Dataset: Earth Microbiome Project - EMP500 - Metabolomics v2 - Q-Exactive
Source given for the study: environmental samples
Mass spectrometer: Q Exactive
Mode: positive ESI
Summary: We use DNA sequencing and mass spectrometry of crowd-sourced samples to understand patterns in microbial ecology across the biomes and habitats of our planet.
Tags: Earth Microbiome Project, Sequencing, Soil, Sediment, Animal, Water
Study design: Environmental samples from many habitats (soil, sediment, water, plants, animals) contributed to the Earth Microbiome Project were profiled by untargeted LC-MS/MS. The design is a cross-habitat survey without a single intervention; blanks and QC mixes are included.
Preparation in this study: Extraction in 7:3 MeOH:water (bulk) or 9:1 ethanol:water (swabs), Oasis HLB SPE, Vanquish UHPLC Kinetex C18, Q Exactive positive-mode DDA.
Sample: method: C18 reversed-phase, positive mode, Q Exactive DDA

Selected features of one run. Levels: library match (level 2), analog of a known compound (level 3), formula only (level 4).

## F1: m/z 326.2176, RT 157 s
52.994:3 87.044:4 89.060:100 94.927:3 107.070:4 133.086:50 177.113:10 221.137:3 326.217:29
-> Ion C14H32NO7+, likely [M+NH4]+ of C14H28O7; structure open.
Possible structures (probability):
  0.45 21-Crown-7, C1COCCOCCOCCOCCOCCOCCO1 as [M+NH4]+
  0.12 C=COCCOCCOCCOCCOCCOCCO as [M+NH4]+
  0.07 2-methyl-1,3,6,9,12,15,18-heptaoxacycloicosane, CC1OCCOCCOCCOCCOCCOCCO1 as [M+NH4]+
  0.03 NCCOCCOCCOCCOCCOCCOCCO as [M+H]+
  0.33 not listed
Peak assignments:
  326.217 C14H32NO7+ (precursor)
  177.113 C8H17O4+ loss of C6H15NO3
  133.086 C6H13O3+ loss of C8H19NO4
  107.070 C4H11O3+
  89.060 C4H9O2+

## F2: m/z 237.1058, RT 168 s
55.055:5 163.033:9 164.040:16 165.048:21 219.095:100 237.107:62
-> Ion C12H17N2OS+, likely [M+H]+ of C12H16N2OS; structure open. Likely class: Benzimidazoles.
Possible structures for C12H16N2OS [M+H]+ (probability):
  0.21 Cc1ccc2nc(SCC(C)(C)O)[nH]c2c1
  0.09 2-methyl-1-(1-methylbenzimidazol-2-yl)sulfanylpropan-2-ol, Cn1c(SCC(C)(C)O)nc2ccccc21
  0.70 not listed
Peak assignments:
  237.107 C12H17N2OS+ (precursor)
  219.095 C12H15N2S+ loss of H2O
  165.048 C8H9N2S+ loss of C4H8O
  164.040 C8H8N2S+•
  163.033 C8H7N2S+ loss of C4H10O
  55.055 C4H7+ loss of C8H10N2OS

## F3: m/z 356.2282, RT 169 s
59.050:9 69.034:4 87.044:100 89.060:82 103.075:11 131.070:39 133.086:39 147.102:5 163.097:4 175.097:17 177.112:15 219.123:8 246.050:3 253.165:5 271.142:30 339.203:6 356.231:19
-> Ion C15H34NO8+, likely [M+NH4]+ of C15H30O8; structure open.
Possible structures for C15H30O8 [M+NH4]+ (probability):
  0.40 COCCOCCOCCOCCOCCOCCC(=O)OC
  0.04 COCCOCCOCCOCCOCCOCCOCC=O
  0.56 not listed
Peak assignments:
  356.231 C15H34NO8+ (precursor)
  253.165 C11H25O6+ loss of C4H9NO2
  177.112 C8H17O4+ loss of C7H17NO4
  175.097 C8H15O4+ loss of C7H19NO4
  163.097 C7H15O4+ loss of C8H19NO4
  147.102 C7H15O3+
  133.086 C6H13O3+
  131.070 C6H11O3+
  103.075 C5H11O2+
  89.060 C4H9O2+
  87.044 C4H7O2+
  69.034 C4H5O+
  59.050 C3H7O+

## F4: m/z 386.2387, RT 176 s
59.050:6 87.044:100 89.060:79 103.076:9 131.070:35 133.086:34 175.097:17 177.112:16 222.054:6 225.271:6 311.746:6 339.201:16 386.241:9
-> Ion C16H36NO9+, likely [M+NH4]+ of C16H32O9; structure open.
Possible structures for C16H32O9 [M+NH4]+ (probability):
  0.07 CC(=O)OCCOCCOCCOCCOCCOCCOCCO (in silico)
  0.03 COC(=O)CCOCCOCCOCCOCCOCCOCCO
  0.90 not listed
Peak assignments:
  386.241 C16H36NO9+ (precursor)
  339.201 C15H31O8+ loss of CH5NO
  177.112 C8H17O4+
  175.097 C8H15O4+
  133.086 C6H13O3+
  131.070 C6H11O3+
  103.076 C5H11O2+
  89.060 C4H9O2+
  87.044 C4H7O2+
  59.050 C3H7O+

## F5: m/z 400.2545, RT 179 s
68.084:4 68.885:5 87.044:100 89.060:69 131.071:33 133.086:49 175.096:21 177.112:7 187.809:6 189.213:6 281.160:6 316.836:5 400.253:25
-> Ion C17H38NO9+, likely [M+NH4]+ of C17H34O9; structure open.
Possible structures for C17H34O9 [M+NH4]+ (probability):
  0.30 COCCOCCOCCOCCOCCOCCOCCC(=O)OC
  0.70 not listed
Peak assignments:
  400.253 C17H38NO9+ (precursor)
  281.160 C12H25O7+ loss of C5H13NO2
  177.112 C8H17O4+
  175.096 C8H15O4+
  133.086 C6H13O3+
  131.071 C6H11O3+
  89.060 C4H9O2+
  87.044 C4H7O2+

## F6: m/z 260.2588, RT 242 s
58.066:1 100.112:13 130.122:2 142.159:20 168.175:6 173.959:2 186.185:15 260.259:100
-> Ion C15H34NO2+, likely [M+H]+ of C15H33NO2; structure open.
Possible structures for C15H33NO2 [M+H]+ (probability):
  0.45 1-butoxy-3-(dibutylamino)propan-2-ol, CCCCOCC(O)CN(CCCC)CCCC
  0.55 not listed
Peak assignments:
  260.259 C15H34NO2+ (precursor)
  186.185 C11H24NO+ loss of C4H10O
  142.159 C9H20N+ loss of C6H14O2
  130.122 C7H16NO+ loss of C8H18O
  100.112 C6H14N+ loss of C9H20O2
  58.066 C3H8N+

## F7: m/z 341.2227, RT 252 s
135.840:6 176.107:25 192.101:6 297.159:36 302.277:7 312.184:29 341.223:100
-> Ion C21H29N2O2+, likely [M+H]+ of C21H28N2O2; structure open.
Possible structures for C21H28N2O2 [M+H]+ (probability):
  0.15 CCN(CC)c1ccc(C(=O)c2ccc(N(CC)CC)cc2O)cc1 (in silico)
  0.04 CCN(CC)c1ccc(C2CC(=O)NC3=C2C(=O)CC(C)(C)C3)cc1
  0.81 not listed
Peak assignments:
  341.223 C21H29N2O2+ (precursor)
  312.184 C19H24N2O2+•
  297.159 C18H21N2O2+ loss of C3H8
  176.107 C11H14NO+ loss of C10H15NO

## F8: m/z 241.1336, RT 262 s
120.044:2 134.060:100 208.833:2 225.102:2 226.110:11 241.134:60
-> Ion C15H17N2O+, likely [M+H]+ of C15H16N2O; structure open. Likely class: Benzene and substituted derivatives.
Possible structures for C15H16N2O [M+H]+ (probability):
  0.46 bis[4-(methylamino)phenyl]methanone, CNc1ccc(C(=O)c2ccc(NC)cc2)cc1
  0.04 1,3-Dimethyl-1,3-diphenylurea, CN(C(=O)N(C)c1ccccc1)c1ccccc1
  0.50 not listed
Peak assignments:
  241.134 C15H17N2O+ (precursor)
  226.110 C14H14N2O+•
  134.060 C8H8NO+ loss of C7H9N

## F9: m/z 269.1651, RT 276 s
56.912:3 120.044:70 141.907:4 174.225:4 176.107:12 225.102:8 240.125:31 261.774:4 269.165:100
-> Ion C17H21N2O+, likely [M+H]+ of C17H20N2O; structure open. Likely class: Benzene and substituted derivatives.
Possible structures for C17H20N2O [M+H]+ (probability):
  0.21 CCN(CC)c1ccc(C(=O)c2ccc(N)cc2)cc1 (in silico)
  0.79 not listed
Peak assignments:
  269.165 C17H21N2O+ (precursor)
  240.125 C15H16N2O+•
  225.102 C14H13N2O+ loss of C3H8
  176.107 C11H14NO+ loss of C6H7N
  120.044 C7H6NO+ loss of C10H15N

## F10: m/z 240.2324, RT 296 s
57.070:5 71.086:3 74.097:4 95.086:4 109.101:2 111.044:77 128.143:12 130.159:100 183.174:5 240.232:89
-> Ion formula C15H30NO+; adduct and structure open.
Peak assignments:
  240.232 C15H30NO+ (precursor)
  183.174 C12H23O+ loss of C3H7N
  130.159 C8H20N+ loss of C7H10O
  128.143 C8H18N+ loss of C7H12O
  95.086 C7H11+ loss of C8H19NO
  57.070 C4H9+ loss of C11H21NO

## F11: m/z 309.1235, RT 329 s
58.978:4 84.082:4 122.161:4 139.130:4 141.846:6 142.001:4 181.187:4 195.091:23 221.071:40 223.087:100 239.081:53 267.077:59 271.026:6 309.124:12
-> Ion C18H17N2O3+, likely [M+H]+ of C18H16N2O3; structure open.
Peak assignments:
  309.124 C18H17N2O3+ (precursor)
  267.077 C15H11N2O3+ loss of C3H6
  239.081 C14H11N2O2+ loss of C4H6O
  223.087 C14H11N2O+ loss of C4H6O2
  221.071 C14H9N2O+ loss of C4H8O2
  195.091 C13H11N2+ loss of C5H6O3
  84.082 C5H10N+

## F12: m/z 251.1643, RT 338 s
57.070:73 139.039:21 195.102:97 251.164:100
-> 3,5-Di-Tert-Butyl-4-Hydroxybenzoic Acid, C15H22O3, [M+H]+, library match (level 2). SMILES CC(C)(C)c1cc(C(=O)O)cc(C(C)(C)C)c1O.
Peak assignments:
  251.164 C15H23O3+ (precursor)
  195.102 C11H15O3+ (piece *c1cc(C(=O)O)cc(C(C)(C)C)c1O)
  139.039 C7H7O3+ loss of C8H16
  57.070 C4H9+ (piece *C(C)(C)C)

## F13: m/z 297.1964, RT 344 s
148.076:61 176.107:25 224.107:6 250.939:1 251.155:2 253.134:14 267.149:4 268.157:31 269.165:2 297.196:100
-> Ion C19H25N2O+, likely [M+H]+ of C19H24N2O; structure open.
Possible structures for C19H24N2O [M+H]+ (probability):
  0.39 [4-(diethylamino)phenyl]-[4-(ethylamino)phenyl]methanone, CCNc1ccc(C(=O)c2ccc(N(CC)CC)cc2)cc1
  0.61 not listed
Peak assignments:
  297.196 C19H25N2O+ (precursor)
  268.157 C17H20N2O+•
  267.149 C17H19N2O+ loss of C2H6
  253.134 C16H17N2O+ loss of C3H8
  224.107 C15H14NO+ loss of C4H11N
  176.107 C11H14NO+ loss of C8H11N
  148.076 C9H10NO+ loss of C10H15N

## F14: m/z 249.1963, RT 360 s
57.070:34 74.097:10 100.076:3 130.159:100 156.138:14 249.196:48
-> Ion C15H25N2O+, likely [M+H]+ of C15H24N2O; structure open.
Possible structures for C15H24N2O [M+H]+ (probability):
  0.50 1,1-dibutyl-3-phenylurea, CCCCN(CCCC)C(=O)Nc1ccccc1
  0.20 CC(C)CN(CC(C)C)C(=O)Nc1ccccc1
  0.30 not listed
Peak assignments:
  249.196 C15H25N2O+ (precursor)
  156.138 C9H18NO+ loss of C6H7N
  130.159 C8H20N+ loss of C7H5NO
  74.097 C4H12N+ loss of C11H13NO
  57.070 C4H9+ loss of C11H16N2O

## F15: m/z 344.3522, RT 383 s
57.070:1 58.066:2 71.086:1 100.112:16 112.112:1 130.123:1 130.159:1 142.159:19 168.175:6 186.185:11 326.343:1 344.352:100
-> Ion C21H46NO2+, likely [M+H]+ of C21H45NO2; structure open.
Possible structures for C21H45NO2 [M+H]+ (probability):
  0.11 CCCCCCCCCCOCC(O)CN(CCCC)CCCC (in silico)
  0.89 not listed
Peak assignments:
  344.352 C21H46NO2+ (precursor)
  186.185 C11H24NO+ loss of C10H22O
  168.175 C11H22N+ loss of C10H24O2
  142.159 C9H20N+
  130.159 C8H20N+
  130.123 C7H16NO+
  100.112 C6H14N+
  58.066 C3H8N+
  57.070 C4H9+

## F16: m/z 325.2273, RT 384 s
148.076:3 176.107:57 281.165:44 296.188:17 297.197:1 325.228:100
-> Ion formula C21H29N2O+; adduct and structure open. Likely class: Benzene and substituted derivatives.
Peak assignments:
  325.228 C21H29N2O+ (precursor)
  296.188 C19H24N2O+•
  281.165 C18H21N2O+ loss of C3H8
  176.107 C11H14NO+ loss of C10H15N
  148.076 C9H10NO+ loss of C12H19N

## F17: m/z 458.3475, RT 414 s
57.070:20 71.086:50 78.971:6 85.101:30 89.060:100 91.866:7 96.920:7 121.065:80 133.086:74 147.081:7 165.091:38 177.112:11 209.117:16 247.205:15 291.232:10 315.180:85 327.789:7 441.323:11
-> Ion formula C25H48NO6+; adduct and structure open.
Peak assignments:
  315.180 C16H27O6+ loss of C9H21N
  247.205 C17H27O+
  209.117 C12H17O3+
  165.091 C10H13O2+
  147.081 C10H11O+
  121.065 C8H9O+
  85.101 C6H13+
  71.086 C5H11+
  57.070 C4H9+
